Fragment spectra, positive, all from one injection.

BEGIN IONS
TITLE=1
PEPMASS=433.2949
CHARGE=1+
143.0703 100 C7H11O3+
83.0493 29 C5H7O+
125.0597 20 C7H9O2+
95.0855 16 C7H11+
97.0649 14 C6H9O+
107.0855 14 C8H11+
119.0856 14 C9H11+
135.1169 13 C10H15+
81.0700 13 C6H9+
133.1013 12 C10H13+
159.1169 11 C12H15+
121.1012 11 C9H13+
93.0699 11 C7H9+
175.1479 11 C13H19+
109.1012 10 C8H13+
105.0700 9 C8H9+
145.1014 9 C11H13+
161.1326 8 C12H17+
147.1168 7 C11H15+
173.1327 7 C13H17+
199.1487 6 C15H19+
157.1012 6 C12H13+
185.1325 6 C14H17+
131.0854 6 C10H11+
91.0542 6 C7H7+
79.0544 5 C6H7+
137.0963 5 C9H13O+
149.1323 5 C11H17+
109.0648 5 C7H9O+
85.0649 4 C5H9O+
171.1167 4 C13H15+
123.1169 4 C9H15+
END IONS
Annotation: The ion is C26H41O5+. (p = 1.00). It comes off at 635 s.

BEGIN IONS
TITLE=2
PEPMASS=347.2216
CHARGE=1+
347.2218 100 C21H31O4+ precursor
315.1950 74
297.1848 62
81.0700 48 C6H9+
157.1012 48 C12H13+
109.1010 47 C8H13+
95.0855 45 C7H11+
145.1011 45 C11H13+
169.1013 45 C13H13+
119.0854 44 C9H11+
121.1013 43 C9H13+
159.1169 40 C12H15+
171.1170 38 C13H15+
143.0854 37 C11H11+
107.0856 36 C8H11+
97.0647 36 C6H9O+
109.0648 36 C7H9O+
133.1013 33 C10H13+
131.0854 33 C10H11+
93.0698 32 C7H9+
329.2111 31
173.1324 30 C13H17+
149.0963 30 C10H13O+
183.1163 29 C14H15+
199.1116 29 C14H15O+
161.0966 29 C11H13O+
185.1320 28 C14H17+
269.1899 28
105.0698 27 C8H9+
95.0490 26 C6H7O+
255.1737 26
185.0964 25 C13H13O+
113.0596 25
123.1169 25
197.1322 24 C15H17+
189.1273 24 C13H17O+
END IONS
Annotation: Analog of 9-hydroxy-1,4a-dimethyl-7-propan-2-yl-2,3,4,9,10,10a-hexahydrophenanthrene-1-carboxylic acid (CC(C)c1ccc2c(c1)C(O)CC1C(C)(C(=O)O)CCCC21C); mass difference +30.0106, +CH2O. 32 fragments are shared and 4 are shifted. That gives C21H30O4 ([M+H]+). The scaffold is a hypothesis. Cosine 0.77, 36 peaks. It comes off at 619 s.

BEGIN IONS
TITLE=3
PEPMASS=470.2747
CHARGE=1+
171.1168 100 C13H15+
129.0698 62 C10H9+
131.0856 52 C10H11+
91.0543 43 C7H7+
143.0855 42 C11H11+
199.1120 40 C14H15O+
157.1010 35 C12H13+
173.0810 35 C8H13O4+
93.0697 28 C7H9+
105.0696 28 C8H9+
81.0701 25 C6H9+
145.1014 25 C11H13+
231.1379 23 C15H19O2+
113.0597 22 C6H9O2+
117.0699 20 C9H9+
107.0855 20 C8H11+
79.0546 19 C6H7+
159.0657 19 C7H11O4+
119.0857 18 C9H11+
121.1013 18 C9H13+
181.1017 16 C14H13+
133.1012 16 C10H13+
95.0855 15 C7H11+
95.0492 13 C6H7O+
159.1167 13 C12H15+
109.1012 13 C8H13+
123.1167 11 C9H15+
115.0542 11 C9H7+
149.0962 10 C10H13O+
85.0649 10 C5H9O+
177.0546 10 C10H9O3+
115.0755 10 C6H11O2+
135.0804 9 C9H11O+
187.1116 9 C13H15O+
109.0643 9 C7H9O+
173.1325 9 C13H17+
END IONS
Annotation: Likely formula C24H36O8 ([M+NH4]+, ion C24H40NO8+). (p = 0.98). It comes off at 626 s.

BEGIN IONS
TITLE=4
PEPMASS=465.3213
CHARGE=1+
125.0597 100 C7H9O2+
83.0493 50 C5H7O+
143.0704 48 C7H11O3+
135.1168 45 C10H15+
95.0855 37 C7H11+
107.0856 30 C8H11+
133.1012 30 C10H13+
121.1012 28 C9H13+
93.0699 27 C7H9+
81.0700 26 C6H9+
145.1013 26 C11H13+
147.1169 24 C11H15+
173.1326 23 C13H17+
79.0544 22 C6H7+
109.1013 22 C8H13+
159.1169 21 C12H15+
175.1481 21 C13H19+
97.0648 21 C6H9O+
119.0856 20 C9H11+
199.1482 18 C15H19+
105.0699 17 C8H9+
189.1637 17 C14H21+
131.0855 16 C10H11+
187.1481 15 C14H19+
163.1118 15 C11H15O+
161.1325 15 C12H17+
95.0492 15 C6H7O+
185.1325 14 C14H17+
171.1167 13 C13H15+
429.3007 13 C27H41O4+ (loss of 2 H2O)
149.1325 12 C11H17+
91.0542 11 C7H7+
313.2166 11
411.2898 10 C27H39O3+ (loss of 3 H2O)
157.1013 10 C12H13+
331.2270 9 C21H31O3+
END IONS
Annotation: The ion is C27H45O6+. (p = 1.00). It comes off at 604 s.

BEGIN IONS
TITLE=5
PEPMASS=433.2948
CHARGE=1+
143.0703 100 C7H11O3+
83.0493 26 C5H7O+
125.0597 20 C7H9O2+
97.0648 13 C6H9O+
95.0855 11 C7H11+
135.1168 9 C10H15+
81.0700 9 C6H9+
119.0856 9 C9H11+
175.1482 8 C13H19+
107.0855 8 C8H11+
121.1011 8 C9H13+
133.1012 7 C10H13+
93.0699 7 C7H9+
159.1169 6 C12H15+
109.1012 5 C8H13+
161.1324 5 C12H17+
79.0544 5 C6H7+
147.1167 5 C11H15+
105.0699 5 C8H9+
433.3004 5
145.1012 5 C11H13+
173.1325 4 C13H17+
199.1479 4 C15H19+
END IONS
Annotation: The ion is C26H41O5+. (p = 1.00). It comes off at 647 s.

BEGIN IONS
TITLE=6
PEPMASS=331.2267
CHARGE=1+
331.2255 100 C21H31O3+ precursor
299.2003 43 C20H27O2+ (loss of CH4O)
171.1169 31 C13H15+
147.1169 17
81.0700 17 C6H9+
129.0698 17 C10H9+
169.1011 16 C13H13+
143.0857 16 C11H11+
95.0855 16 C7H11+
145.1012 16 C11H13+
97.0648 14
281.1902 14 C20H25O+ (loss of CH6O2)
119.0857 14 C9H11+
183.1169 13 C14H15+
157.1012 13 C12H13+
133.1012 13 C10H13+
189.1275 13 C13H17O+
107.0855 13 C8H11+
111.0805 12
105.0700 12 C8H9+
93.0698 11 C7H9+
185.0963 11 C13H13O+
109.1014 11 C8H13+
159.1166 11 C12H15+
239.1790 10 C18H23+ (loss of C3H8O3)
91.0542 10 C7H7+
121.1008 10
161.0963 10 C11H13O+
187.1118 9 C13H15O+
149.0962 9 C10H13O+
189.0910 9
131.0857 9 C10H11+
123.1168 9 C9H15+
117.0700 8 C9H9+
147.0800 8 C10H11O+
159.0807 8 C11H11O+
END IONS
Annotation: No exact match. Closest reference: prostaglandin J2, CCCCCC(O)C=CC1=C(C=CCCCCC(=O)O)CCC1=O ([M+H-H2O]+ 317.2111), shifted by +14.0157 (+CH2). (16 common, 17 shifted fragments) Ion formula C21H31O3+. The link is tentative. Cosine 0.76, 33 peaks. It comes off at 648 s.

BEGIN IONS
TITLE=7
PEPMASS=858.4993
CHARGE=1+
213.1118 100 C11H17O4+
195.1016 97 C11H15O3+
149.0963 52 C10H13O+
133.1013 45 C10H13+
177.0908 44 C11H13O2+
139.0754 41 C8H11O2+
165.0912 40 C10H13O2+
85.0649 40 C5H9O+
95.0857 37 C7H11+
107.0856 36 C8H11+
805.4498 32 C47H65O11+ (loss of 2 H2O + NH3)
121.0649 32 C8H9O+
167.1068 31 C10H15O2+
101.0596 29 C5H9O2+
131.0856 27 C10H11+
93.0698 27 C7H9+
823.4655 27 C47H67O12+ (loss of H2O + NH3)
533.2761 26 C29H41O9+
257.1538 26 C17H21O2+
787.4443 25 C47H63O10+ (loss of H9NO3)
95.0492 25 C6H7O+
145.1012 24 C11H13+
135.0805 24 C9H11O+
209.1176 23 C12H17O3+
157.1014 22 C12H13+
191.1069 22 C12H15O2+
105.0700 22 C8H9+
127.0752 21 C7H11O2+
159.1169 21 C12H15+
111.0804 20 C7H11O+
551.2844 19 C29H43O10+
151.0755 19 C9H11O2+
161.0964 19 C11H13O+
99.0441 19 C5H7O2+
81.0702 18 C6H9+
137.0961 18 C9H13O+
END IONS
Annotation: Likely formula C47H68O13 ([M+NH4]+, ion C47H72NO13+). (p = 0.98). It comes off at 653 s.

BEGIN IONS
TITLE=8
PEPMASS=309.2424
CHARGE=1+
277.2163 100 C18H29O2+ (loss of CH4O)
231.2109 55 C17H27+ (loss of C2H6O3)
133.1012 51 C10H13+
147.1169 17 C11H15+
179.1066 17 C11H15O2+
259.2058 14 C18H27O+ (loss of CH6O2)
119.0856 12 C9H11+
91.0543 11 C7H7+
249.2212 9 C17H29O+ (loss of C2H4O2)
105.0699 9 C8H9+
95.0855 7 C7H11+
175.1482 6 C13H19+
161.1325 6 C12H17+
81.0700 6 C6H9+
161.0961 6 C11H13O+
121.1012 5 C9H13+
241.1952 5 C18H25+ (loss of CH8O3)
135.1168 5 C10H15+
165.0911 5 C10H13O2+
93.0699 4 C7H9+
109.1012 4 C8H13+
107.0856 4 C8H11+
END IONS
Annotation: The ion is C19H33O3+. (p = 1.00). It comes off at 652 s.

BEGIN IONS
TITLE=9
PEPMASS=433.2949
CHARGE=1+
143.0703 100 C7H11O3+
83.0493 25 C5H7O+
125.0597 18 C7H9O2+
97.0648 11 C6H9O+
135.1167 11 C10H15+
95.0855 11 C7H11+
175.1481 10 C13H19+
81.0700 9 C6H9+
119.0855 9 C9H11+
107.0855 9 C8H11+
433.2949 9 C26H41O5+ precursor
121.1012 9 C9H13+
133.1012 8 C10H13+
93.0699 8 C7H9+
109.1012 7 C8H13+
159.1168 6 C12H15+
105.0699 6 C8H9+
147.1167 6 C11H15+
161.1325 5 C12H17+
199.1480 5 C15H19+
145.1011 5 C11H13+
291.2318 5 C19H31O2+
173.1324 5 C13H17+
157.1012 4 C12H13+
273.2215 4 C19H29O+
END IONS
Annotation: The ion is C26H41O5+. (p = 1.00). It comes off at 653 s.

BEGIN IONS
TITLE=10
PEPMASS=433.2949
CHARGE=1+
143.0703 100 C7H11O3+
83.0492 28 C5H7O+
125.0598 20 C7H9O2+
95.0856 15 C7H11+
119.0856 14 C9H11+
97.0648 14 C6H9O+
135.1168 13 C10H15+
175.1482 13 C13H19+
81.0700 13 C6H9+
107.0855 11 C8H11+
133.1012 11 C10H13+
121.1011 11 C9H13+
93.0699 10 C7H9+
109.1013 10 C8H13+
433.2925 8 C26H41O5+ precursor
159.1169 8 C12H15+
199.1480 7 C15H19+
105.0698 7 C8H9+
173.1328 7 C13H17+
157.1012 7 C12H13+
145.1012 6 C11H13+
161.1324 6 C12H17+
147.1167 6 C11H15+
79.0544 6 C6H7+
137.0961 6 C9H13O+
291.2321 5 C19H31O2+
91.0542 4 C7H7+
185.1324 4 C14H17+
END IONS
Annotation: The ion is C26H41O5+. (p = 1.00). It comes off at 659 s.

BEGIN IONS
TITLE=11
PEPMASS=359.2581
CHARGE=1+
107.0856 100 C8H11+
93.0699 45 C7H9+
159.1169 42 C12H15+
133.1012 26 C10H13+
145.1013 22 C11H13+
95.0856 19 C7H11+
121.1013 18 C9H13+
245.1172 18
119.0856 18 C9H11+
105.0700 17 C8H9+
81.0700 16 C6H9+
109.1012 16 C8H13+
131.0858 16 C10H11+
277.1435 16
161.1324 15 C12H17+
149.0961 15
185.1324 14 C14H17+
143.0855 14 C11H11+
157.1011 13 C12H13+
111.0805 13
199.1122 12
91.0543 12 C7H7+
171.1169 12 C13H15+
199.1486 11 C15H19+
147.1165 11 C11H15+
341.2476 10 C23H33O2+ (loss of H2O)
197.1326 10 C15H17+
217.1228 10
227.1069 10
201.1634 10
79.0543 10 C6H7+
161.0961 10 C11H13O+
187.1482 9 C14H19+
211.1480 9
183.1168 8 C14H15+
323.2366 8 C23H31O+ (loss of 2 H2O)
END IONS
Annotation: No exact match. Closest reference: Bufalin, CC12CCC(O)CC1CCC1C2CCC2(C)C(c3ccc(=O)oc3)CCC12O ([M+H]+ 387.2530), shifted by -27.9949 (-CO). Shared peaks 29, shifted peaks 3. Formula C23H34O3, [M+H]+. The link is tentative. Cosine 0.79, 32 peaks. It comes off at 650 s.

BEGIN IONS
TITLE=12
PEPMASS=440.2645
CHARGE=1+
173.1325 100 C13H17+
131.0855 84 C10H11+
107.0855 78 C8H11+
117.0698 70 C9H9+
159.0652 55 C7H11O4+
133.1011 49 C10H13+
105.0699 40 C8H9+
201.1273 38 C14H17O+
79.0544 34 C6H7+
145.1011 33 C11H13+
93.0335 30 C6H5O+
91.0542 29 C7H7+
93.0699 26 C7H9+
113.0596 25 C6H9O2+
159.0803 20 C11H11O+
145.0647 19 C10H9O+
159.1168 18 C12H15+
131.0491 18 C9H7O+
121.0648 16 C8H9O+
95.0855 16 C7H11+
119.0855 15 C9H11+
163.0753 15 C10H11O2+
99.0440 15 C5H7O2+
81.0700 11 C6H9+
125.0597 11 C7H9O2+
183.1167 10 C14H15+
129.0698 10 C10H9+
121.1011 9 C9H13+
233.1537 9 C15H21O2+
167.1066 8 C10H15O2+
135.0804 8 C9H11O+
107.0491 8 C7H7O+
173.0962 8 C12H13O+
81.0336 7 C5H5O+
157.1012 7 C12H13+
155.0854 7 C12H11+
END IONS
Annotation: Likely formula C23H34O7 ([M+NH4]+, ion C23H38NO7+). (p = 0.99). It comes off at 640 s.

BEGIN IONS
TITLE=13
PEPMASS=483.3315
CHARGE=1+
125.0596 100 C7H9O2+
143.0702 53 C7H11O3+
465.3210 46 C27H45O6+ (loss of H2O)
83.0492 45 C5H7O+
135.1167 42 C10H15+
95.0855 37 C7H11+
121.1011 29 C9H13+
133.1011 29 C10H13+
81.0700 28 C6H9+
107.0854 28 C8H11+
93.0698 27 C7H9+
447.3092 25 C27H43O5+ (loss of 2 H2O)
109.1011 24 C8H13+
147.1167 24 C11H15+
145.1010 24 C11H13+
173.1324 24 C13H17+
159.1167 24 C12H15+
175.1480 23 C13H19+
429.2998 23 C27H41O4+ (loss of 3 H2O)
119.0855 22 C9H11+
79.0543 21 C6H7+
189.1637 20 C14H21+
97.0647 19 C6H9O+
163.1116 18 C11H15O+
105.0698 18 C8H9+
161.1324 16 C12H17+
187.1480 16 C14H19+
199.1480 16 C15H19+
131.0854 15 C10H11+
411.2891 15 C27H39O3+ (loss of H8O4)
95.0491 15 C6H7O+
185.1324 14 C14H17+
149.1324 14 C11H17+
171.1167 13 C13H15+
181.1221 12 C11H17O2+
313.2162 12
END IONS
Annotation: The ion is C27H47O7+. (p = 0.99). It comes off at 610 s.

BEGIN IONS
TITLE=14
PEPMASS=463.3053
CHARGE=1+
93.0699 100 C7H9+
133.1012 95 C10H13+
149.0962 79 C10H13O+
107.0856 77 C8H11+
81.0700 76 C6H9+
131.0853 72 C10H11+
145.1013 71 C11H13+
119.0856 70 C9H11+
121.1011 69 C9H13+
83.0493 65 C5H7O+
105.0699 64 C8H9+
95.0854 62 C7H11+
135.1167 60 C10H15+
109.1011 59 C8H13+
213.1105 55
159.1172 50 C12H15+
91.0541 48 C7H7+
167.1067 48 C10H15O2+
95.0494 46 C6H7O+
161.0963 45 C11H13O+
445.2951 42 C27H41O5+ (loss of H2O)
123.0803 42 C8H11O+
157.1010 42 C12H13+
173.1322 40 C13H17+
125.0598 40 C7H9O2+
163.1118 40 C11H15O+
109.0647 39 C7H9O+
199.1478 38 C15H19+
135.0802 37 C9H11O+
427.2862 36
147.1170 35 C11H15+
97.0648 33 C6H9O+
79.0543 33 C6H7+
177.0914 33 C11H13O2+
161.1325 32 C12H17+
147.0803 31 C10H11O+
END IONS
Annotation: The ion is C27H43O6+. (p = 1.00). It comes off at 619 s.

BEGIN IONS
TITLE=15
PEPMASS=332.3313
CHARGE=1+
332.3313 100 C23H42N+ precursor
91.0542 47 C7H7+
240.2687 27 C16H34N+ (loss of C7H8)
END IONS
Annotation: [M]+ of C23H42N: Benzyl-dimethyl-tetradecylammonium, CCCCCCCCCCCCCC[N+](C)(C)Cc1ccccc1, or an isomer much like it. Likely class: Benzene and substituted derivatives. (p = 0.99). It comes off at 641 s.
Candidates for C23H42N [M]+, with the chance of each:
- Benzyl-dimethyl-tetradecylammonium, CCCCCCCCCCCCCC[N+](C)(C)Cc1ccccc1: 99%
- none of these: 1%

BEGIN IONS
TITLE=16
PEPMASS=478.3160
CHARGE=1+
133.1011 100 C10H13+
81.0700 68 C6H9+
167.1065 45 C10H15O2+
105.0698 32 C8H9+
91.0542 29 C7H7+
127.0752 29 C7H11O2+
275.2005 28 C18H27O2+
125.0596 27 C7H9O2+
149.0960 23 C10H13O+
131.0854 23 C10H11+
145.1011 22 C11H13+
143.0702 21 C7H11O3+
107.0854 20 C8H11+
109.0647 19 C7H9O+
79.0543 19 C6H7+
85.0648 19 C5H9O+
353.1957 17 C19H29O6+
99.0803 16 C6H11O+
199.1480 16 C15H19+
119.0854 15 C9H11+
159.1167 15 C12H15+
147.1167 15 C11H15+
95.0854 14 C7H11+
257.1899 14 C18H25O+
93.0698 14 C7H9+
157.1011 13 C12H13+
121.1011 12 C9H13+
443.2787 12 C27H39O5+ (loss of H2O + NH3)
183.1167 12 C14H15+
143.0853 10 C11H11+
197.1324 8 C15H17+
137.0960 8 C9H13O+
169.1011 8 C13H13+
97.0647 7 C6H9O+
239.1792 7 C18H23+
185.1323 7 C14H17+
END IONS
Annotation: The ion is C27H44NO6+. (p = 0.99). It comes off at 622 s.

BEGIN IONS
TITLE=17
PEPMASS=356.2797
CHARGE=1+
356.2797 100 C20H38NO4+ precursor
95.0855 42 C7H11+
81.0700 42 C6H9+
292.2271 37 C18H30NO2+ (loss of C2H8O2)
324.2535 30 C19H34NO3+ (loss of CH4O)
93.0699 25 C7H9+
83.0856 23 C6H11+
109.1012 20 C8H13+
156.1383 19 C9H18NO+
135.1167 18 C10H15+
121.1011 17 C9H13+
107.0855 16 C8H11+
97.0648 15 C6H9O+
97.1012 15 C7H13+
114.0914 14 C6H12NO+
79.0544 14 C6H7+
149.1326 13 C11H17+
154.1227 12 C9H16NO+
200.1280 12 C10H18NO3+
88.1120 11 C5H14N+
85.0649 11 C5H9O+
170.1538 10 C10H20NO+
184.1696 10 C11H22NO+
91.0542 10 C7H7+
119.0855 9 C9H11+
168.1381 9 C10H18NO+
105.0698 9 C8H9+
96.0807 9 C6H10N+
214.1435 9 C11H20NO3+
133.1011 9 C10H13+
84.0445 8 C4H6NO+
111.0804 8 C7H11O+
126.0912 8 C7H12NO+
159.1168 8 C12H15+
137.0961 8 C9H13O+
112.0756 7 C6H10NO+
END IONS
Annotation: The ion is C20H38NO4+. (p = 1.00). It comes off at 646 s.

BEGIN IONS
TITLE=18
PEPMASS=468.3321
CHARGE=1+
143.0703 100 C7H11O3+
433.2948 49 C26H41O5+ (loss of H2O + NH3)
83.0492 18 C5H7O+
125.0597 14 C7H9O2+
135.1167 10 C10H15+
175.1481 10 C13H19+
291.2318 10 C19H31O2+
97.0648 9 C6H9O+
273.2213 8 C19H29O+
95.0855 7 C7H11+
81.0700 6 C6H9+
121.1011 5 C9H13+
119.0855 5 C9H11+
133.1011 5 C10H13+
107.0855 5 C8H11+
93.0699 5 C7H9+
109.1012 5 C8H13+
415.2843 4 C26H39O4+ (loss of 2 H2O + NH3)
159.1168 4 C12H15+
END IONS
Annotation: The ion is C26H46NO6+. (p = 0.99). It comes off at 657 s.

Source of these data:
Source given for the study: environmental samples
Acquired on: Q Exactive
Preparation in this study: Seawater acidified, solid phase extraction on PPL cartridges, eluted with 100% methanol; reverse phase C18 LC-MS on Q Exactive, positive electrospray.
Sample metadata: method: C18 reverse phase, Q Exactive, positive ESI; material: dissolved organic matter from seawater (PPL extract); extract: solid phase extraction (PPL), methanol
Project: Lab ETNP 2017 and 2018
Keywords: DOM, marine metabolomes
